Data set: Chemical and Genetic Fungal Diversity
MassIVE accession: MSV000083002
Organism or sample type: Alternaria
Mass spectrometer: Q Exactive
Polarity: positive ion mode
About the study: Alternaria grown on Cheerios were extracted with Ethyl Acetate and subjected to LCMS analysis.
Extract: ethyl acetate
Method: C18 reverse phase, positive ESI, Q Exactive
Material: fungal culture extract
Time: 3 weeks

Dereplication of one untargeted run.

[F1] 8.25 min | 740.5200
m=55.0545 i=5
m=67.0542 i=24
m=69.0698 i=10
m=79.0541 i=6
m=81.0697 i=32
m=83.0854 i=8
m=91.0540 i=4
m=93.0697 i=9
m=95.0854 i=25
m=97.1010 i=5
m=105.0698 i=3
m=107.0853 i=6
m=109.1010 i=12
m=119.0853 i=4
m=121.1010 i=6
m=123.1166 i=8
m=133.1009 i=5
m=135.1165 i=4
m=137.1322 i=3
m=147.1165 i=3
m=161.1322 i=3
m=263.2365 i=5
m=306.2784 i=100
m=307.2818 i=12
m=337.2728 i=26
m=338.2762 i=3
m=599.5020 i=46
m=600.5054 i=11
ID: Fragments are those of a phosphatidylethanolamine. Mass fits PE 36:4, C41H74NO8P, as [M+H]+.
Annotated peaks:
  599.5020 C39H67O4+
  337.2728 C21H37O3+
  306.2784 C20H36NO+
  263.2365 C18H31O+
  135.1165 C10H15+
  133.1009 C10H13+
  123.1166 C9H15+
  109.1010 C8H13+
  107.0853 C8H11+
  97.1010 C7H13+
  95.0854 C7H11+
  93.0697 C7H9+
  83.0854 C6H11+
  81.0697 C6H9+
  79.0541 C6H7+
  69.0698 C5H9+
  67.0542 C5H7+
  55.0545 C4H7+

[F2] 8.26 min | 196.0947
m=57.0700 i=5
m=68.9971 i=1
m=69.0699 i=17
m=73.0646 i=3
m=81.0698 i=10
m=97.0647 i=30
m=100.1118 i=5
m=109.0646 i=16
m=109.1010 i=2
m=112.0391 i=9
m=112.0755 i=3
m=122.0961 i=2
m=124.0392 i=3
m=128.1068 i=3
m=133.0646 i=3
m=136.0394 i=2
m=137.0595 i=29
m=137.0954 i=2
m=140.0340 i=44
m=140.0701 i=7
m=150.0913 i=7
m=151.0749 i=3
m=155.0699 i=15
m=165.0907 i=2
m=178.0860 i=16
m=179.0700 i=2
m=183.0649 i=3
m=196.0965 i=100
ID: The ion is C10H14NO3+. Estimated probability 0.92.
Annotated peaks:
  196.0965 C10H14NO3+ precursor
  179.0700 C10H11O3+ loss of NH3
  178.0860 C10H12NO2+ loss of H2O
  155.0699 C8H11O3+ loss of C2H3N
  151.0749 C9H11O2+ loss of CH3NO
  150.0913 C9H12NO+ loss of CH2O2
  140.0701 C7H10NO2+ loss of C3H4O
  140.0340 C6H6NO3+ loss of C4H8
  137.0954 C9H13O+ loss of CHNO2
  137.0595 C8H9O2+ loss of C2H5NO
  136.0394 C7H6NO2+ loss of C3H8O
  133.0646 C9H9O+ loss of CH5NO2
  124.0392 C6H6NO2+ loss of C4H8O
  122.0961 C8H12N+ loss of C2H2O3
  112.0755 C6H10NO+ loss of C4H4O2
  112.0391 C5H6NO2+ loss of C5H8O
  109.1010 C8H13+ loss of C2HNO3
  109.0646 C7H9O+ loss of C3H5NO2
  97.0647 C6H9O+ loss of C4H5NO2
  81.0698 C6H9+
  73.0646 C4H9O+
  69.0699 C5H9+
  57.0700 C4H9+

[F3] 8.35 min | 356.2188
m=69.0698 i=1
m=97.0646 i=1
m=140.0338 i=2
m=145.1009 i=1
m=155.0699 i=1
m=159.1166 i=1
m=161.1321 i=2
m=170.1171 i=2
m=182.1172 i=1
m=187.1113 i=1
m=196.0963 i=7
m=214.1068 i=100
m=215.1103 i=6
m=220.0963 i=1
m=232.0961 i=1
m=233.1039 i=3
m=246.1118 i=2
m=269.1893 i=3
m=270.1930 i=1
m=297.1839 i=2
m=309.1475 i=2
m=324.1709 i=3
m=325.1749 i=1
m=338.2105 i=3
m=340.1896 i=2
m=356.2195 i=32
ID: No annotation.

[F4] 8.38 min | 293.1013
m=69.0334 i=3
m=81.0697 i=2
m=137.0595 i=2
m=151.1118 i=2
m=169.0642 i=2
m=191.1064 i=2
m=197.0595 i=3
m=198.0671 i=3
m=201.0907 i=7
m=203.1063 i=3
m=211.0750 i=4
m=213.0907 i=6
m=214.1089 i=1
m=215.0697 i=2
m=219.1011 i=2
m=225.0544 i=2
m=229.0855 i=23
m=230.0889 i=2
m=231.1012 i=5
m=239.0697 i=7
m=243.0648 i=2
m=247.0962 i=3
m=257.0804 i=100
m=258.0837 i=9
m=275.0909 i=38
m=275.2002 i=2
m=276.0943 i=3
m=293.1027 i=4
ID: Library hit: Altenuene; C15H16O6; [M+H]+; COc1cc(O)c2c(c1)C1=CC(O)C(O)CC1(C)OC2=O. Class: Benzopyrans.
Annotated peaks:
  293.1027 C15H17O6+ precursor
  275.0909 C15H15O5+ loss of H2O
  257.0804 C15H13O4+ loss of 2 H2O
  239.0697 C15H11O3+ loss of 3 H2O
  231.1012 C14H15O3+ loss of CH2O3
  229.0855 C14H13O3+ loss of CH2O2 + H2O
  225.0544 C14H9O3+ loss of CH8O3
  215.0697 C13H11O3+ loss of C2H6O3
  213.0907 C14H13O2+ loss of CH4O4
  211.0750 C14H11O2+ loss of CH6O4
  203.1063 C13H15O2+ loss of C2H2O4
  201.0907 C13H13O2+ loss of C2H4O4
  197.0595 C13H9O2+ loss of C2H8O4
  191.1064 C12H15O2+
  169.0642 C12H9O+
  69.0334 C4H5O+

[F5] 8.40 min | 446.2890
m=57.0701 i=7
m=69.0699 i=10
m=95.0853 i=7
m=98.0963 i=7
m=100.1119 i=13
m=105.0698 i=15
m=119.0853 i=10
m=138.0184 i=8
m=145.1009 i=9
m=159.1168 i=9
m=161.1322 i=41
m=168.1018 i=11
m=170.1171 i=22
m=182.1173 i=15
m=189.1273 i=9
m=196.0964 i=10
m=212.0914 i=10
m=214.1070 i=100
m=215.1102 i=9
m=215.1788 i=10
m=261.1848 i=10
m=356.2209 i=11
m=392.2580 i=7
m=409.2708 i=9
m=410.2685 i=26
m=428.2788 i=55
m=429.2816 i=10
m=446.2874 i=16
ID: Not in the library, but it fragments like a known compound (CCC(C)c1c(O)c(C(=O)C2C3C(C)CC(C)CC3C=CC2C2(C)OC2C)c(O)n1C) offset by +15.9949 = +O. (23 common, 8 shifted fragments) Likely C26H39NO5, observed as [M+H]+. The formula is firmer than the structure.
Annotated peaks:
  446.2874 C26H40NO5+ precursor
  428.2788 C26H38NO4+ loss of H2O
  410.2685 C26H36NO3+ loss of 2 H2O
  356.2209 C22H30NO3+ loss of C4H10O2
  261.1848 C17H25O2+
  215.1788 C16H23+
  214.1070 C10H16NO4+
  212.0914 C10H14NO4+
  196.0964 C10H14NO3+
  189.1273 C13H17O+
  182.1173 C10H16NO2+
  170.1171 C9H16NO2+
  168.1018 C9H14NO2+
  161.1322 C12H17+
  159.1168 C12H15+
  145.1009 C11H13+
  119.0853 C9H11+
  105.0698 C8H9+
  100.1119 C6H14N+
  95.0853 C7H11+
  69.0699 C5H9+
  57.0701 C4H9+

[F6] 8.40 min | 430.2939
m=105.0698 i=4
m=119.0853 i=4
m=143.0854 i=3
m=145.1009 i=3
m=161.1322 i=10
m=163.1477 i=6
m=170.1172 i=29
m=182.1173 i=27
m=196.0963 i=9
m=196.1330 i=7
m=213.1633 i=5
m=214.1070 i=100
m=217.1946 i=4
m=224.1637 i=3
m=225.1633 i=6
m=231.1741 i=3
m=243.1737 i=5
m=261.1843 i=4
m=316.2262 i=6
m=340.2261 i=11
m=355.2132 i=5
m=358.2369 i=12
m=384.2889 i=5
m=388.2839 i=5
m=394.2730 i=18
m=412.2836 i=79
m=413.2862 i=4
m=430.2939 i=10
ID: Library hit: CCC(C)c1c(O)c(C(=O)C2C3C(C)CC(C)CC3C=CC2C2(C)OC2C)c(O)n1C; C26H39NO4; [M+H]+.
Annotated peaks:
  430.2939 C26H40NO4+ precursor
  412.2836 C26H38NO3+ loss of H2O
  394.2730 C26H36NO2+ loss of 2 H2O
  388.2839 C24H38NO3+ loss of C2H2O
  384.2889 C25H38NO2+ loss of CH2O2
  358.2369 C22H32NO3+ (piece *C1C=CC2CC(C)CC(C)C2C1C(=O)c1c(O)c(C(C)CC)n(C)c1O)
  340.2261 C22H30NO2+ loss of C4H10O2
  316.2262 C20H30NO2+
  261.1843 C17H25O2+ (piece *C(=O)C1C2C(C)CC(C)CC2C=CC1C1(C)OC1C)
  243.1737 C17H23O+
  231.1741 C16H23O+
  225.1633 C17H21+
  224.1637 C13H22NO2+
  217.1946 C16H25+
  214.1070 C10H16NO4+
  213.1633 C16H21+
  196.1330 C11H18NO2+
  196.0963 C10H14NO3+ (piece *C(=O)c1c(O)c(C(C)CC)n(C)c1O)
  182.1173 C10H16NO2+
  170.1172 C9H16NO2+ (piece *c1c(O)c(C(C)CC)n(C)c1O)
  163.1477 C12H19+
  161.1322 C12H17+
  145.1009 C11H13+
  143.0854 C11H11+
  119.0853 C9H11+
  105.0698 C8H9+

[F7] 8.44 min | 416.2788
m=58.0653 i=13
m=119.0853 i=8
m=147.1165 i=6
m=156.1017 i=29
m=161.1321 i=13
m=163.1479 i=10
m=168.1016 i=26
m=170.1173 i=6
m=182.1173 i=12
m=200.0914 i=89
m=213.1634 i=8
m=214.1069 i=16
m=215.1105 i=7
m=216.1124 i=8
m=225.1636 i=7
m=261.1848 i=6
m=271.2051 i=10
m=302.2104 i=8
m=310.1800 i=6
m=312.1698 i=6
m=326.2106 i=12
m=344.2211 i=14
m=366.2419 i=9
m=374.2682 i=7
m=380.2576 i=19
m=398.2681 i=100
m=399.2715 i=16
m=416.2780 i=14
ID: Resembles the [M+H]+ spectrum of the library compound (CCC(C)c1c(O)c(C(=O)C2C3C(C)CC(C)CC3C=CC2C2(C)OC2C)c(O)n1C, m/z 430.2952); the precursor differs by -CH2. 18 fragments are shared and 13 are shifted. Formula C25H37NO4, [M+H]+. Probably one CH2 fewer (demethylated form or lower homolog); the site is not known. The link is tentative.
Annotated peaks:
  416.2780 C25H38NO4+ precursor
  398.2681 C25H36NO3+ loss of H2O
  380.2576 C25H34NO2+ loss of 2 H2O
  374.2682 C23H36NO3+ loss of C2H2O
  344.2211 C21H30NO3+ loss of C4H8O
  326.2106 C21H28NO2+ loss of C4H10O2
  302.2104 C19H28NO2+
  261.1848 C17H25O2+
  225.1636 C17H21+
  214.1069 C10H16NO4+
  213.1634 C16H21+
  200.0914 C9H14NO4+
  182.1173 C10H16NO2+
  170.1173 C9H16NO2+
  168.1016 C9H14NO2+
  163.1479 C12H19+
  161.1321 C12H17+
  156.1017 C8H14NO2+
  147.1165 C11H15+
  119.0853 C9H11+

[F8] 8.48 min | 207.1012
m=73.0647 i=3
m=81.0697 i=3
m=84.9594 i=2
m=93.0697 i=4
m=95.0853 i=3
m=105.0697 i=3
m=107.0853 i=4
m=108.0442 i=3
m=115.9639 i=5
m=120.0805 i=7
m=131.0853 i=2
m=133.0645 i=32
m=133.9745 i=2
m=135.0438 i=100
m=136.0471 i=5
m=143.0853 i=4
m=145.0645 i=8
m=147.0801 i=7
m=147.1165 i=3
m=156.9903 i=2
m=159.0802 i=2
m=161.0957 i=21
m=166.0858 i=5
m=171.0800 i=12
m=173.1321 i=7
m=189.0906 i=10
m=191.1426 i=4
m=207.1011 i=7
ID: The ion is C12H15O3+. Estimated probability 0.99.
Annotated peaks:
  207.1011 C12H15O3+ precursor
  189.0906 C12H13O2+ loss of H2O
  171.0800 C12H11O+ loss of 2 H2O
  161.0957 C11H13O+ loss of CH2O2
  147.0801 C10H11O+ loss of C2H4O2
  145.0645 C10H9O+ loss of C2H6O2
  143.0853 C11H11+ loss of CH2O2 + H2O
  135.0438 C8H7O2+ loss of C4H8O
  133.0645 C9H9O+ loss of C3H6O2

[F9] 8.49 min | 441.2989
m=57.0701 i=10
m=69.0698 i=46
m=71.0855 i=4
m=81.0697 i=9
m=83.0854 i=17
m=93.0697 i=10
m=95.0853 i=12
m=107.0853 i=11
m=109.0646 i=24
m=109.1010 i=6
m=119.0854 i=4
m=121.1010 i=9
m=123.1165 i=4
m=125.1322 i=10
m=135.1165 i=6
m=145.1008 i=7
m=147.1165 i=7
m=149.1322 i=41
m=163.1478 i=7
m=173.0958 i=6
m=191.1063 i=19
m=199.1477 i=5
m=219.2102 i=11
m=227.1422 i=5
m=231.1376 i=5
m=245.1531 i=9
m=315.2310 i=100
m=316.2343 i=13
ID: Tentative composition C28H41O4+. Estimated probability 0.88.
Annotated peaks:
  315.2310 C21H31O2+
  245.1531 C16H21O2+
  231.1376 C15H19O2+
  227.1422 C16H19O+
  219.2102 C16H27+
  199.1477 C15H19+
  191.1063 C12H15O2+
  173.0958 C12H13O+
  163.1478 C12H19+
  149.1322 C11H17+
  147.1165 C11H15+
  145.1008 C11H13+
  135.1165 C10H15+
  125.1322 C9H17+
  123.1165 C9H15+
  109.1010 C8H13+
  109.0646 C7H9O+
  107.0853 C8H11+
  95.0853 C7H11+
  93.0697 C7H9+
  83.0854 C6H11+
  81.0697 C6H9+
  69.0698 C5H9+
  57.0701 C4H9+

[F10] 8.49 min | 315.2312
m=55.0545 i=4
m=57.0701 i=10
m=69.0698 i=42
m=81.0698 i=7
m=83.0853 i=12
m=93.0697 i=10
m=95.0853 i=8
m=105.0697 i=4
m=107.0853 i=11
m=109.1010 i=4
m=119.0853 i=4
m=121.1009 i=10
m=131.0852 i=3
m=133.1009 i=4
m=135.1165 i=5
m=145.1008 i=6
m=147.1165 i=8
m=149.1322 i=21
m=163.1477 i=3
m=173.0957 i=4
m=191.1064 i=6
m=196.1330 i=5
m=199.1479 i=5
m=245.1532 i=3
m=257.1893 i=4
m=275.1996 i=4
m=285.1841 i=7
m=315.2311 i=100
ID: The ion is C21H31O2+. Estimated probability 1.00.
Annotated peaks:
  315.2311 C21H31O2+ precursor
  285.1841 C19H25O2+ loss of C2H6
  275.1996 C18H27O2+ loss of C3H4
  257.1893 C18H25O+ loss of C3H6O
  245.1532 C16H21O2+ loss of C5H10
  199.1479 C15H19+
  191.1064 C12H15O2+
  173.0957 C12H13O+
  163.1477 C12H19+
  149.1322 C11H17+
  147.1165 C11H15+
  145.1008 C11H13+
  135.1165 C10H15+
  133.1009 C10H13+
  131.0852 C10H11+
  119.0853 C9H11+
  109.1010 C8H13+
  107.0853 C8H11+
  105.0697 C8H9+
  95.0853 C7H11+
  93.0697 C7H9+
  83.0853 C6H11+
  81.0698 C6H9+
  69.0698 C5H9+
  57.0701 C4H9+
  55.0545 C4H7+

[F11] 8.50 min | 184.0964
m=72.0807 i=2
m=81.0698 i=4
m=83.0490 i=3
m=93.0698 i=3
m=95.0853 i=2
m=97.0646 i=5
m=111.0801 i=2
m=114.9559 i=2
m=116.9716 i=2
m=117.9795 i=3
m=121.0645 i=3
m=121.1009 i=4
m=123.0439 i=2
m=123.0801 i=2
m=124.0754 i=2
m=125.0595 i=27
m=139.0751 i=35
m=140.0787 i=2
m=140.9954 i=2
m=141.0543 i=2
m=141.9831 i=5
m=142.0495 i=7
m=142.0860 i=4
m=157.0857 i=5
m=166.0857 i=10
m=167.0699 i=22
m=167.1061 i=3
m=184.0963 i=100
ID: The ion is C9H14NO3+. Estimated probability 1.00.
Annotated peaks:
  184.0963 C9H14NO3+ precursor
  167.0699 C9H11O3+ loss of NH3
  166.0857 C9H12NO2+ loss of H2O
  157.0857 C8H13O3+ loss of HCN
  142.0860 C7H12NO2+ loss of C2H2O
  142.0495 C6H8NO3+ loss of C3H6
  141.0543 C7H9O3+ loss of C2H5N
  139.0751 C8H11O2+ loss of CH3NO
  125.0595 C7H9O2+ loss of C2H5NO
  124.0754 C7H10NO+ loss of C2H4O2
  123.0801 C8H11O+ loss of CH3NO2
  123.0439 C7H7O2+ loss of C2H7NO
  121.0645 C8H9O+ loss of CH5NO2
  111.0801 C7H11O+ loss of C2H3NO2
  97.0646 C6H9O+ loss of C3H5NO2
  95.0853 C7H11+ loss of C2H3NO3
  93.0698 C7H9+ loss of C2H5NO3
  83.0490 C5H7O+
  81.0698 C6H9+
  72.0807 C4H10N+

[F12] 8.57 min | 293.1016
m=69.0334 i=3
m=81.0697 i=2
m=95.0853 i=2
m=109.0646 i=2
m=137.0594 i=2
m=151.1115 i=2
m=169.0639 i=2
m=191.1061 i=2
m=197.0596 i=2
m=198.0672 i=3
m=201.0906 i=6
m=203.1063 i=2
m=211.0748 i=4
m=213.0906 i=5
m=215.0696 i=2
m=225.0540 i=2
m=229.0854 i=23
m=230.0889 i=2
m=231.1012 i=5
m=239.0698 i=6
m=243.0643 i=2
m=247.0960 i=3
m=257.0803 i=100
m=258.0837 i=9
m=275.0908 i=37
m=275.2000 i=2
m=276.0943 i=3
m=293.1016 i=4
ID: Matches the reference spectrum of Altenuene. Formula C15H16O6, ion [M+H]+, structure COc1cc(O)c2c(c1)C1=CC(O)C(O)CC1(C)OC2=O. Class: Organoheterocyclic compounds / Benzopyrans.
Annotated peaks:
  293.1016 C15H17O6+ precursor
  275.0908 C15H15O5+ loss of H2O
  257.0803 C15H13O4+ loss of 2 H2O
  247.0960 C14H15O4+ loss of CH2O2
  239.0698 C15H11O3+ loss of 3 H2O
  231.1012 C14H15O3+ loss of CH2O3
  229.0854 C14H13O3+ loss of CH2O2 + H2O
  213.0906 C14H13O2+ loss of CH4O4
  203.1063 C13H15O2+ loss of C2H2O4
  69.0334 C4H5O+

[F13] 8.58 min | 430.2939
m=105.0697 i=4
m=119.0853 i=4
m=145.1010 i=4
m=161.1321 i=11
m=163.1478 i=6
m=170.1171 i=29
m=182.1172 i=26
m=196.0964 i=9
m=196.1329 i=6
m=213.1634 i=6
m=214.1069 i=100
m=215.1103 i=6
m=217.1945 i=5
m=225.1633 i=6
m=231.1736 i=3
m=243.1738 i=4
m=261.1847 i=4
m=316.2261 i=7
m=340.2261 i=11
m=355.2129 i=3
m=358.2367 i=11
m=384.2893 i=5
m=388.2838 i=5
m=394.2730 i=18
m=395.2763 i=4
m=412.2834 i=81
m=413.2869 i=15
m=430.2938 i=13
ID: [M+H]+ of C26H39NO4; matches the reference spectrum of CCC(C)c1c(O)c(C(=O)C2C3C(C)CC(C)CC3C=CC2C2(C)OC2C)c(O)n1C.
Annotated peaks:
  430.2938 C26H40NO4+ precursor
  412.2834 C26H38NO3+ loss of H2O
  394.2730 C26H36NO2+ loss of 2 H2O
  388.2838 C24H38NO3+ loss of C2H2O
  384.2893 C25H38NO2+ loss of CH2O2
  358.2367 C22H32NO3+ (piece *C1C=CC2CC(C)CC(C)C2C1C(=O)c1c(O)c(C(C)CC)n(C)c1O)
  340.2261 C22H30NO2+ loss of C4H10O2
  316.2261 C20H30NO2+
  261.1847 C17H25O2+ (piece *C(=O)C1C2C(C)CC(C)CC2C=CC1C1(C)OC1C)
  243.1738 C17H23O+
  231.1736 C16H23O+
  225.1633 C17H21+
  217.1945 C16H25+
  214.1069 C10H16NO4+
  213.1634 C16H21+
  196.1329 C11H18NO2+
  196.0964 C10H14NO3+ (piece *C(=O)c1c(O)c(C(C)CC)n(C)c1O)
  182.1172 C10H16NO2+
  170.1171 C9H16NO2+ (piece *c1c(O)c(C(C)CC)n(C)c1O)
  163.1478 C12H19+
  161.1321 C12H17+
  145.1010 C11H13+
  119.0853 C9H11+
  105.0697 C8H9+

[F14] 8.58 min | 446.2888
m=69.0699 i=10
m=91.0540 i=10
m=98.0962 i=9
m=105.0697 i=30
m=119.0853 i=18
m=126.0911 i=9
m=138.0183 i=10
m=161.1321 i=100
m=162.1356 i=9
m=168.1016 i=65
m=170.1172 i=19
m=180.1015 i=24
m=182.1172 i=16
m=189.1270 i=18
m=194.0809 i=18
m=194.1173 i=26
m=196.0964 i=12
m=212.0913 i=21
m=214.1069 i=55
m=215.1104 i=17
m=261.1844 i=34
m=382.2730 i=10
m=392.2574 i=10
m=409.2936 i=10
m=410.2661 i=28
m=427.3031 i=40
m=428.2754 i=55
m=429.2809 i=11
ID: The ion is C26H40NO5+. Estimated probability 0.98.
Annotated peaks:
  392.2574 C26H34NO2+ loss of 3 H2O
  382.2730 C25H36NO2+ loss of CH2O2 + H2O
  261.1844 C17H25O2+
  214.1069 C10H16NO4+
  212.0913 C10H14NO4+
  196.0964 C10H14NO3+
  194.1173 C11H16NO2+
  194.0809 C10H12NO3+
  189.1270 C13H17O+
  182.1172 C10H16NO2+
  180.1015 C10H14NO2+
  170.1172 C9H16NO2+
  168.1016 C9H14NO2+
  161.1321 C12H17+
  138.0183 C6H4NO3+
  126.0911 C7H12NO+
  119.0853 C9H11+
  105.0697 C8H9+
  98.0962 C6H12N+
  91.0540 C7H7+
  69.0699 C5H9+

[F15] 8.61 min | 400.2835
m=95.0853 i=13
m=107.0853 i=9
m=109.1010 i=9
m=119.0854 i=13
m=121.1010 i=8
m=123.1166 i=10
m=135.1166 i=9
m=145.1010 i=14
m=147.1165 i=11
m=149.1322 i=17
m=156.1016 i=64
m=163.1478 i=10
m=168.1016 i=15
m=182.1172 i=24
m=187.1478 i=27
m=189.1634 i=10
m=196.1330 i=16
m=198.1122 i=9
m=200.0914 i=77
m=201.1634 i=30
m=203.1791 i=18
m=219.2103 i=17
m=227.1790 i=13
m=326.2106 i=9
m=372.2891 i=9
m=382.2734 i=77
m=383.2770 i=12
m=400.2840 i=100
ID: C25H38NO3+; most likely C25H37NO3 as [M+H]+. No structure assigned. Estimated probability 0.92.
Annotated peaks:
  400.2840 C25H38NO3+ precursor
  382.2734 C25H36NO2+ loss of H2O
  372.2891 C24H38NO2+ loss of CO
  326.2106 C21H28NO2+ loss of C4H10O
  227.1790 C17H23+
  219.2103 C16H27+
  203.1791 C15H23+
  201.1634 C15H21+
  198.1122 C10H16NO3+
  196.1330 C11H18NO2+
  189.1634 C14H21+
  187.1478 C14H19+
  182.1172 C10H16NO2+
  168.1016 C9H14NO2+
  163.1478 C12H19+
  156.1016 C8H14NO2+
  149.1322 C11H17+
  147.1165 C11H15+
  145.1010 C11H13+
  135.1166 C10H15+
  123.1166 C9H15+
  119.0854 C9H11+
  109.1010 C8H13+
  107.0853 C8H11+
  95.0853 C7H11+
Ranked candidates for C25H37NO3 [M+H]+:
  CC=C(C)C1C(C)=CC2CCCC(C)C2C1C(=O)C1=C(O)C(C(C)C)N(C)C1=O 0.42
  CC=C(C)C1C(C)=CC2CCCC(C)C2C1C(O)=C1C(=O)NC(C(C)CC)C1=O (in silico) 0.04
  not listed 0.54

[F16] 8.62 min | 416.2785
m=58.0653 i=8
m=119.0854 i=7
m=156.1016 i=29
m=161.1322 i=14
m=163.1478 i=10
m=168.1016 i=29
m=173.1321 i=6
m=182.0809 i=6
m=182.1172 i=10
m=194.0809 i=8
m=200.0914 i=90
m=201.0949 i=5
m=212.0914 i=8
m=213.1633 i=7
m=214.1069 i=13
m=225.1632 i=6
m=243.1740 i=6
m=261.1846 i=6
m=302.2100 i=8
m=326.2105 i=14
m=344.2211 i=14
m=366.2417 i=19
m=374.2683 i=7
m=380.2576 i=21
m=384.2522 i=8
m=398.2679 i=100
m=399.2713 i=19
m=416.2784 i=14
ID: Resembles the [M+H]+ spectrum of a known compound (CCC(C)c1c(O)c(C(=O)C2C3C(C)CC(C)CC3C=CC2C2(C)OC2C)c(O)n1C, m/z 430.2952); the precursor differs by -CH2. 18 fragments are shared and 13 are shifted. Ion C25H38NO4+, neutral C25H37NO4. Most simply one CH2 fewer (demethylated form or lower homolog), position undetermined. The scaffold is a hypothesis.
Annotated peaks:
  416.2784 C25H38NO4+ precursor
  398.2679 C25H36NO3+ loss of H2O
  380.2576 C25H34NO2+ loss of 2 H2O
  374.2683 C23H36NO3+ loss of C2H2O
  344.2211 C21H30NO3+ loss of C4H8O
  326.2105 C21H28NO2+ loss of C4H10O2
  302.2100 C19H28NO2+
  261.1846 C17H25O2+
  243.1740 C17H23O+
  225.1632 C17H21+
  214.1069 C10H16NO4+
  213.1633 C16H21+
  200.0914 C9H14NO4+
  182.1172 C10H16NO2+
  182.0809 C9H12NO3+
  168.1016 C9H14NO2+
  163.1478 C12H19+
  161.1322 C12H17+
  156.1016 C8H14NO2+
  119.0854 C9H11+

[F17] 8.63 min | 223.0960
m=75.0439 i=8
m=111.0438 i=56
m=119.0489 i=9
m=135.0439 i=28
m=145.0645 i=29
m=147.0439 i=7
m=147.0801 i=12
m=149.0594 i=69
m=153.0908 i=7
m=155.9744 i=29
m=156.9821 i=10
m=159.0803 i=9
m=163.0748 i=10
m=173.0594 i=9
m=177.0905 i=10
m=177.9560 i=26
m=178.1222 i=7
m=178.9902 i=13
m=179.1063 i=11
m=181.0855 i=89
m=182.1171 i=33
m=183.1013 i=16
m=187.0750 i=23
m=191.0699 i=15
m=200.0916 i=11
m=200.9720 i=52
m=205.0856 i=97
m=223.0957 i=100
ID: C12H15O4+; most likely C12H14O4 as [M+H]+. No structure assigned. Estimated probability 0.94.
Annotated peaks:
  223.0957 C12H15O4+ precursor
  205.0856 C12H13O3+ loss of H2O
  191.0699 C11H11O3+ loss of CH4O
  187.0750 C12H11O2+ loss of 2 H2O
  181.0855 C10H13O3+ loss of C2H2O
  179.1063 C11H15O2+ loss of CO2
  177.0905 C11H13O2+ loss of CH2O2
  173.0594 C11H9O2+ loss of CH6O2
  163.0748 C10H11O2+ loss of C2H4O2
  159.0803 C11H11O+ loss of CH2O2 + H2O
  153.0908 C9H13O2+ loss of C3H2O2
  149.0594 C9H9O2+ loss of C3H6O2
  147.0801 C10H11O+ loss of C2H4O3
  147.0439 C9H7O2+ loss of C3H8O2
  145.0645 C10H9O+ loss of C2H6O3
  135.0439 C8H7O2+ loss of C4H8O2
  119.0489 C8H7O+
  111.0438 C6H7O2+
  75.0439 C3H7O2+

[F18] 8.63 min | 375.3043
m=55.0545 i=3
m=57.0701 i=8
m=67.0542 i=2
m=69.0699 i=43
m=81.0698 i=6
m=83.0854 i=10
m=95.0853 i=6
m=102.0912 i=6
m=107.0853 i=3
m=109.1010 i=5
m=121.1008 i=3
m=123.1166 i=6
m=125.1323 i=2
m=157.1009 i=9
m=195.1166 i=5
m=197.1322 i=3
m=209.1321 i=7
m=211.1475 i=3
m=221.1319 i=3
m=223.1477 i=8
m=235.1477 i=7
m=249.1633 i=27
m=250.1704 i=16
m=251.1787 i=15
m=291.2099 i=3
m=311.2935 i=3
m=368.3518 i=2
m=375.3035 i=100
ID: The ion is C28H39+. Estimated probability 1.00.
Annotated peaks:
  375.3035 C28H39+ precursor
  291.2099 C22H27+ loss of C6H12
  251.1787 C19H23+
  250.1704 C19H22+•
  249.1633 C19H21+
  235.1477 C18H19+
  223.1477 C17H19+
  221.1319 C17H17+
  211.1475 C16H19+
  209.1321 C16H17+
  197.1322 C15H17+
  195.1166 C15H15+
  157.1009 C12H13+
  125.1323 C9H17+
  123.1166 C9H15+
  109.1010 C8H13+
  107.0853 C8H11+
  95.0853 C7H11+
  83.0854 C6H11+
  81.0698 C6H9+
  69.0699 C5H9+
  67.0542 C5H7+
  57.0701 C4H9+
  55.0545 C4H7+

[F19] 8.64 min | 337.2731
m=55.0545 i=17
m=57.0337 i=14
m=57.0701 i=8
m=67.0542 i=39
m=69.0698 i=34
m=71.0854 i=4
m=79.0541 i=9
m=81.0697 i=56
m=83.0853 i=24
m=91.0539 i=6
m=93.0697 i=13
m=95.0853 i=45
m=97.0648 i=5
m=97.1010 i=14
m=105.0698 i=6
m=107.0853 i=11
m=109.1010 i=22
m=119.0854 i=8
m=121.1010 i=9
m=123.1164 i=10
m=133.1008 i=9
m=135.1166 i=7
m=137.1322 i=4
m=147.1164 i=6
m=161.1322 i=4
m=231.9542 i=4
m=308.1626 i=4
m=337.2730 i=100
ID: The ion is C21H37O3+. Estimated probability 1.00.
Annotated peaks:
  337.2730 C21H37O3+ precursor
  161.1322 C12H17+
  147.1164 C11H15+
  137.1322 C10H17+
  135.1166 C10H15+
  133.1008 C10H13+
  123.1164 C9H15+
  119.0854 C9H11+
  109.1010 C8H13+
  107.0853 C8H11+
  105.0698 C8H9+
  97.1010 C7H13+
  97.0648 C6H9O+
  95.0853 C7H11+
  93.0697 C7H9+
  91.0539 C7H7+
  83.0853 C6H11+
  81.0697 C6H9+
  79.0541 C6H7+
  71.0854 C5H11+
  69.0698 C5H9+
  67.0542 C5H7+
  57.0701 C4H9+
  57.0337 C3H5O+
  55.0545 C4H7+

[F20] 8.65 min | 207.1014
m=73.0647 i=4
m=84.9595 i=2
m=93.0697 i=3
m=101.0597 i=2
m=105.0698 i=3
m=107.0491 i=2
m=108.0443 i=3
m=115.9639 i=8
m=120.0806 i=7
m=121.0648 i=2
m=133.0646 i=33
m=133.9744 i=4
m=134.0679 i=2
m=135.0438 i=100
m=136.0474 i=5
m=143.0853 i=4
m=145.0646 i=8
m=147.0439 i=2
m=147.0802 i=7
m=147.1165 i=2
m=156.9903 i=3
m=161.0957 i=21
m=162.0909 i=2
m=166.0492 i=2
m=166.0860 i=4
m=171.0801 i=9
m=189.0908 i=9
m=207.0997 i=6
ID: The ion is C12H15O3+. Estimated probability 0.99.
Annotated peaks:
  207.0997 C12H15O3+ precursor
  189.0908 C12H13O2+ loss of H2O
  171.0801 C12H11O+ loss of 2 H2O
  161.0957 C11H13O+ loss of CH2O2
  147.0802 C10H11O+ loss of C2H4O2
  145.0646 C10H9O+ loss of C2H6O2
  143.0853 C11H11+ loss of CH2O2 + H2O
  135.0438 C8H7O2+ loss of C4H8O
  133.0646 C9H9O+ loss of C3H6O2
  73.0647 C4H9O+

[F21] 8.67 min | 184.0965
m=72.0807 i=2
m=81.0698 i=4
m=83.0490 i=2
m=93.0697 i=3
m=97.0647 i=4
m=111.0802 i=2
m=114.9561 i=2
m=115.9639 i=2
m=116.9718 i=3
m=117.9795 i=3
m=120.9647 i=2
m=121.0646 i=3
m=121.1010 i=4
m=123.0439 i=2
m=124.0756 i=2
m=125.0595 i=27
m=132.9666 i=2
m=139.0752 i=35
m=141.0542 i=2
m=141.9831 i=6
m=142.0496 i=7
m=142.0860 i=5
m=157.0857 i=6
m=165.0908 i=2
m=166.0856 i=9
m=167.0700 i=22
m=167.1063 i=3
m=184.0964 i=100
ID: The ion is C9H14NO3+. Estimated probability 0.99.
Annotated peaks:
  184.0964 C9H14NO3+ precursor
  167.0700 C9H11O3+ loss of NH3
  166.0856 C9H12NO2+ loss of H2O
  157.0857 C8H13O3+ loss of HCN
  142.0860 C7H12NO2+ loss of C2H2O
  142.0496 C6H8NO3+ loss of C3H6
  141.0542 C7H9O3+ loss of C2H5N
  139.0752 C8H11O2+ loss of CH3NO
  125.0595 C7H9O2+ loss of C2H5NO
  124.0756 C7H10NO+ loss of C2H4O2
  123.0439 C7H7O2+ loss of C2H7NO
  121.0646 C8H9O+ loss of CH5NO2
  111.0802 C7H11O+ loss of C2H3NO2
  97.0647 C6H9O+ loss of C3H5NO2
  93.0697 C7H9+ loss of C2H5NO3
  83.0490 C5H7O+
  81.0698 C6H9+
  72.0807 C4H10N+

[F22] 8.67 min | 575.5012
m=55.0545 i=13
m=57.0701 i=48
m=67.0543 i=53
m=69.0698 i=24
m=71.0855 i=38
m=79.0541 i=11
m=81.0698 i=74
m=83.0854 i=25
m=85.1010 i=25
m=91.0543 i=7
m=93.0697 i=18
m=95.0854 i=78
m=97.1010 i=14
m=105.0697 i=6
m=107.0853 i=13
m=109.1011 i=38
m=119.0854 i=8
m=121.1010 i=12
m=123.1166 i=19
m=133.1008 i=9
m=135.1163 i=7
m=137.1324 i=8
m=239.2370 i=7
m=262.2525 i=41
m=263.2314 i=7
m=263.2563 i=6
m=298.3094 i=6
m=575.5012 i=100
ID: C37H67O4+; most likely C37H68O5 as [M+H-H2O]+. No structure assigned. Class: Glycerolipids. Estimated probability 0.94.
Annotated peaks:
  575.5012 C37H67O4+ precursor
  239.2370 C16H31O+
  137.1324 C10H17+
  135.1163 C10H15+
  133.1008 C10H13+
  123.1166 C9H15+
  119.0854 C9H11+
  109.1011 C8H13+
  107.0853 C8H11+
  105.0697 C8H9+
  97.1010 C7H13+
  95.0854 C7H11+
  93.0697 C7H9+
  91.0543 C7H7+
  85.1010 C6H13+
  83.0854 C6H11+
  81.0698 C6H9+
  79.0541 C6H7+
  71.0855 C5H11+
  69.0698 C5H9+
  67.0543 C5H7+
  57.0701 C4H9+
  55.0545 C4H7+
